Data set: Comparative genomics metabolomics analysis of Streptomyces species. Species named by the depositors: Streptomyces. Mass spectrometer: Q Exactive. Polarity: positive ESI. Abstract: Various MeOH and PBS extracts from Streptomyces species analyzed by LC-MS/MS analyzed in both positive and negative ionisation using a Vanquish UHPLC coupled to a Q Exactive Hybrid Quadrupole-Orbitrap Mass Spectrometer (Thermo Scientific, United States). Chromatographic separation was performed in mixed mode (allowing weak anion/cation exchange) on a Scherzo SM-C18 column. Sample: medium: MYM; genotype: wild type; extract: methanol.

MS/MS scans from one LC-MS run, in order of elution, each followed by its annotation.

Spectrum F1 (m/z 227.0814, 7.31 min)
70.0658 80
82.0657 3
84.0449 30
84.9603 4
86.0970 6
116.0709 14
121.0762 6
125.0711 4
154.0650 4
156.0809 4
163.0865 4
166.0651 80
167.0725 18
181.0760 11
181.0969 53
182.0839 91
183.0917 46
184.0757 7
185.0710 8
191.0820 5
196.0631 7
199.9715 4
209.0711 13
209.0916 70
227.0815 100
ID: C13H11N2O2+; most likely C13H10N2O2 as [M+H]+. No structure assigned. Likely class: Indoles and derivatives. (p = 0.97).
Assigned peaks: 84.0449: C4H6NO+; 154.0650: C11H8N+ (C2H3NO2 lost); 156.0809: C11H10N+ (C2HNO2 lost); 166.0651: C12H8N+ (CH3NO2 lost); 167.0725: C12H9N+•; 181.0760: C12H9N2+ (CH2O2 lost); 182.0839: C12H10N2+•; 183.0917: C12H11N2+ (CO2 lost); 184.0757: C12H10NO+ (HNCO lost); 185.0710: C11H9N2O+ (C2H2O lost); 209.0711: C13H9N2O+ (H2O lost); 227.0815: precursor
Ranked candidates for C13H10N2O2 [M+H]+: 3,6-dihydroazepino[4,5-b]indole-9-carboxylic acid, O=C(O)c1ccc2[nH]c3c(c2c1)C=CNC=C3 14%; Nc1ccc2[nH]c3ccc(C(=O)O)cc3c2c1 (in silico) 7%; 7-amino-9H-carbazole-2-carboxylic acid, Nc1ccc2c(c1)[nH]c1cc(C(=O)O)ccc12 6%; 1-amino-9H-carbazole-3-carboxylic acid, Nc1cc(C(=O)O)cc2c1[nH]c1ccccc12 5%; something else 68%

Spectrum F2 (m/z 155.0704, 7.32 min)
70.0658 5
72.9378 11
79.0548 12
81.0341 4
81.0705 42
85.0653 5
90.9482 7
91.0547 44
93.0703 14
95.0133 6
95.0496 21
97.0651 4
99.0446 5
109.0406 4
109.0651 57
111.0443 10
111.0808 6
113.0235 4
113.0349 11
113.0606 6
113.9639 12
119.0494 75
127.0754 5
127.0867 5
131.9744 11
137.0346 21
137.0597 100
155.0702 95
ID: C8H11O3+; most likely C8H10O3 as [M+H]+. No structure assigned. (p = 0.84).
Assigned peaks: 79.0548: C6H7+ (C2H4O3 lost); 81.0705: C6H9+ (C2H2O3 lost); 85.0653: C5H9O+ (C3H2O2 lost); 91.0547: C7H7+ (CH2O2 + H2O lost); 93.0703: C7H9+ (CH2O3 lost); 95.0133: C5H3O2+ (C3H8O lost); 95.0496: C6H7O+ (C2H4O2 lost); 99.0446: C5H7O2+ (C3H4O lost); 109.0651: C7H9O+ (CH2O2 lost); 111.0443: C6H7O2+ (C2H4O lost); 111.0808: C7H11O+ (CO2 lost); 113.0235: C5H5O3+ (C3H6 lost); 113.0606: C6H9O2+ (C2H2O lost); 119.0494: C8H7O+ (2 H2O lost); 127.0754: C7H11O2+ (CO lost); 137.0597: C8H9O2+ (H2O lost); 155.0702: precursor

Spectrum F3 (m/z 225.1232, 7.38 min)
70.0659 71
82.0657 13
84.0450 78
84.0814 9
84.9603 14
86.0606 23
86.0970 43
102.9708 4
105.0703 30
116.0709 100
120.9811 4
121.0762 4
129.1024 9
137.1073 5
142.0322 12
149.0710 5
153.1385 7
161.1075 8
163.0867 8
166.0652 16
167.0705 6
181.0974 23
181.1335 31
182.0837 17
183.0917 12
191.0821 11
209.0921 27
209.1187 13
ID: Ion formula C11H17N2O3+; adduct and structure open. Likely class: Carboxylic acids and derivatives. (p = 1.00).
Assigned peaks: 70.0659: C4H8N+; 82.0657: C5H8N+; 84.0450: C4H6NO+; 84.0814: C5H10N+; 86.0606: C4H8NO+; 86.0970: C5H12N+; 105.0703: C8H9+; 116.0709: C5H10NO2+; 121.0762: C7H9N2+; 129.1024: C6H13N2O+ (C5H4O2 lost); 137.1073: C8H13N2+ (C3H4O3 lost); 149.0710: C8H9N2O+ (C3H8O2 lost); 153.1385: C9H17N2+ (C2O3 lost); 161.1075: C10H13N2+ (CH2O2 + H2O lost); 163.0867: C9H11N2O+ (C2H6O2 lost); 181.0974: C9H13N2O2+ (C2H4O lost); 181.1335: C10H17N2O+ (CO2 lost); 191.0821: C10H11N2O2+ (CH6O lost); 209.0921: C10H13N2O3+ (CH4 lost)

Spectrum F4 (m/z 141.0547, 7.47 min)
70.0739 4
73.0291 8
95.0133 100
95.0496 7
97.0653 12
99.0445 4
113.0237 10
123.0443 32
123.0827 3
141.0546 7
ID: C7H9O3+; most likely C7H8O3 as [M+H]+. No structure assigned. (p = 0.95).
Assigned peaks: 73.0291: C3H5O2+ (C4H4O lost); 95.0133: C5H3O2+ (C2H6O lost); 95.0496: C6H7O+ (CH2O2 lost); 97.0653: C6H9O+ (CO2 lost); 113.0237: C5H5O3+ (C2H4 lost); 123.0443: C7H7O2+ (H2O lost); 141.0546: precursor

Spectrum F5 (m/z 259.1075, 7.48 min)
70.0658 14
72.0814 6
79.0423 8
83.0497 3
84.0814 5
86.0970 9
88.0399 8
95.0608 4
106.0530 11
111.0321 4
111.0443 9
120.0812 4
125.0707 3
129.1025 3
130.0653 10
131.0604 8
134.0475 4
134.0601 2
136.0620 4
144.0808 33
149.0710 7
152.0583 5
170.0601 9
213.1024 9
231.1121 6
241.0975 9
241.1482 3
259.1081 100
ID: C14H15N2O3+; most likely C14H14N2O3 as [M+H]+. No structure assigned. (p = 0.80).
Assigned peaks: 70.0658: C4H8N+; 72.0814: C4H10N+; 79.0423: C5H5N+•; 83.0497: C5H7O+; 84.0814: C5H10N+; 88.0399: C3H6NO2+; 95.0608: C5H7N2+; 106.0530: C6H6N2+•; 111.0321: C5H5NO2+•; 111.0443: C6H7O2+; 120.0812: C8H10N+; 125.0707: C6H9N2O+; 130.0653: C9H8N+; 131.0604: C8H7N2+; 134.0475: C7H6N2O+•; 134.0601: C8H8NO+; 144.0808: C10H10N+; 149.0710: C8H9N2O+; 152.0583: C7H8N2O2+•; 170.0601: C11H8NO+ (C3H7NO2 lost); 213.1024: C13H13N2O+ (CH2O2 lost); 241.0975: C14H13N2O2+ (H2O lost); 259.1081: precursor

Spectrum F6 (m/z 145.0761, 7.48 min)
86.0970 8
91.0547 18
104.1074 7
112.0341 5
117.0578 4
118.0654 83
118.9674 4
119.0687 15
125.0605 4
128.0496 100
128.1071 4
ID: C9H9N2+; most likely C9H8N2 as [M+H]+. No structure assigned. (p = 0.93).
Assigned peaks: 91.0547: C7H7+ (C2H2N2 lost); 118.0654: C8H8N+ (HCN lost); 128.0496: C9H6N+ (NH3 lost)

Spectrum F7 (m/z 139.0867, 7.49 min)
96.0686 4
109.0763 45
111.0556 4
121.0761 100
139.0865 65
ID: Ion formula C7H11N2O+; adduct and structure open. (p = 1.00).
Assigned peaks: 109.0763: C6H9N2+ (CH2O lost); 111.0556: C5H7N2O+ (C2H4 lost); 121.0761: C7H9N2+ (H2O lost); 139.0865: precursor

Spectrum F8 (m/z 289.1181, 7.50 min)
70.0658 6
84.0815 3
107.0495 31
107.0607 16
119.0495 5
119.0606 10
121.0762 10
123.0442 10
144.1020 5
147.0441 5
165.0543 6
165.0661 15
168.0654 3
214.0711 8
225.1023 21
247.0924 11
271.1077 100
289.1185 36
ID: C15H17N2O4+; most likely C15H16N2O4 as [M+H]+. No structure assigned. Likely class: Carboxylic acids and derivatives. (p = 0.95).
Assigned peaks: 70.0658: C4H8N+; 107.0495: C7H7O+; 107.0607: C6H7N2+; 119.0495: C8H7O+; 119.0606: C7H7N2+; 121.0762: C7H9N2+; 123.0442: C7H7O2+; 147.0441: C9H7O2+; 165.0543: C9H9O3+; 165.0661: C8H9N2O2+; 225.1023: C14H13N2O+ (CH2O2 + H2O lost); 271.1077: C15H15N2O3+ (H2O lost); 289.1185: precursor

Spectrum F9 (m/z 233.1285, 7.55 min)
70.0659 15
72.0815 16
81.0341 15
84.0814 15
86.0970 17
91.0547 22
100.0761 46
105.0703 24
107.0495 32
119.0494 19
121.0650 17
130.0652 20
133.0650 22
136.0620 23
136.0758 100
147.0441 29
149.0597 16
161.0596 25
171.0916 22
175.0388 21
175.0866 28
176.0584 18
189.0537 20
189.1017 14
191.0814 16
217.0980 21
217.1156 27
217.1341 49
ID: Ion formula C13H17N2O2+; adduct and structure open. This ion alone may not settle the call. (p = 0.91).
Assigned peaks: 70.0659: C4H8N+; 72.0815: C4H10N+; 81.0341: C5H5O+; 84.0814: C5H10N+; 86.0970: C5H12N+; 91.0547: C7H7+; 100.0761: C5H10NO+; 105.0703: C8H9+; 107.0495: C7H7O+; 119.0494: C8H7O+; 121.0650: C8H9O+; 130.0652: C9H8N+; 133.0650: C9H9O+; 136.0758: C8H10NO+ (C5H7NO lost); 147.0441: C9H7O2+ (C4H10N2 lost); 149.0597: C9H9O2+ (C4H8N2 lost); 161.0596: C10H9O2+ (C3H8N2 lost); 171.0916: C11H11N2+ (C2H6O2 lost); 175.0866: C10H11N2O+ (C3H6O lost); 176.0584: C9H8N2O2+•; 189.1017: C11H13N2O+ (C2H4O lost); 191.0814: C10H11N2O2+ (C3H6 lost); 217.0980: C12H13N2O2+ (CH4 lost)

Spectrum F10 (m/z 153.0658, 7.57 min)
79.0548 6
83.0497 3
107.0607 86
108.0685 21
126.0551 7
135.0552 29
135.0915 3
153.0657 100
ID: C7H9N2O2+; most likely C7H8N2O2 as [M+H]+. No structure assigned. (p = 0.97).
Assigned peaks: 79.0548: C6H7+ (CH2N2O2 lost); 107.0607: C6H7N2+ (CH2O2 lost); 108.0685: C6H8N2+•; 126.0551: C6H8NO2+ (HCN lost); 135.0552: C7H7N2O+ (H2O lost); 153.0657: precursor

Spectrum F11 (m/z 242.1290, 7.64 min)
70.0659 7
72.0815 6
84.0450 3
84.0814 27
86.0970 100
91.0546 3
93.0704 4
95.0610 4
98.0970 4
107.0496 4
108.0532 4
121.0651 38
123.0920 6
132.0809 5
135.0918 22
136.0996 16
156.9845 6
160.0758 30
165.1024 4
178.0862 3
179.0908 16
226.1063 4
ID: Level 4: C14H15N3O | [M+H]+.
Assigned peaks: 70.0659: C4H8N+; 72.0815: C4H10N+; 84.0814: C5H10N+; 93.0704: C7H9+; 98.0970: C6H12N+; 107.0496: C7H7O+; 121.0651: C8H9O+; 123.0920: C7H11N2+; 132.0809: C9H10N+; 135.0918: C8H11N2+; 136.0996: C8H12N2+•; 160.0758: C10H10NO+ (C4H6N2 lost); 165.1024: C9H13N2O+ (C5H3N lost)

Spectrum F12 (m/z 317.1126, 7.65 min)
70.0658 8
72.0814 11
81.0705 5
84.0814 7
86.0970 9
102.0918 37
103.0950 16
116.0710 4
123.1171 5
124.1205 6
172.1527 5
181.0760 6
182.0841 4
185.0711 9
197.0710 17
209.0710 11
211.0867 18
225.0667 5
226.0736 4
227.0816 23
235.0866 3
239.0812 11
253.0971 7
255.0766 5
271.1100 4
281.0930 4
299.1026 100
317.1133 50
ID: C16H17N2O5+; most likely C16H16N2O5 as [M+H]+. No structure assigned. (p = 0.79).
Assigned peaks: 70.0658: C4H8N+; 72.0814: C4H10N+; 81.0705: C6H9+; 84.0814: C5H10N+; 116.0710: C5H10NO2+; 181.0760: C12H9N2+; 185.0711: C11H9N2O+; 197.0710: C12H9N2O+; 209.0710: C13H9N2O+; 211.0867: C13H11N2O+; 225.0667: C13H9N2O2+ (C3H8O3 lost); 227.0816: C13H11N2O2+ (C3H6O3 lost); 239.0812: C14H11N2O2+ (C2H6O3 lost); 253.0971: C15H13N2O2+ (CH2O2 + H2O lost); 255.0766: C14H11N2O3+ (C2H6O2 lost); 299.1026: C16H15N2O4+ (H2O lost); 317.1133: precursor
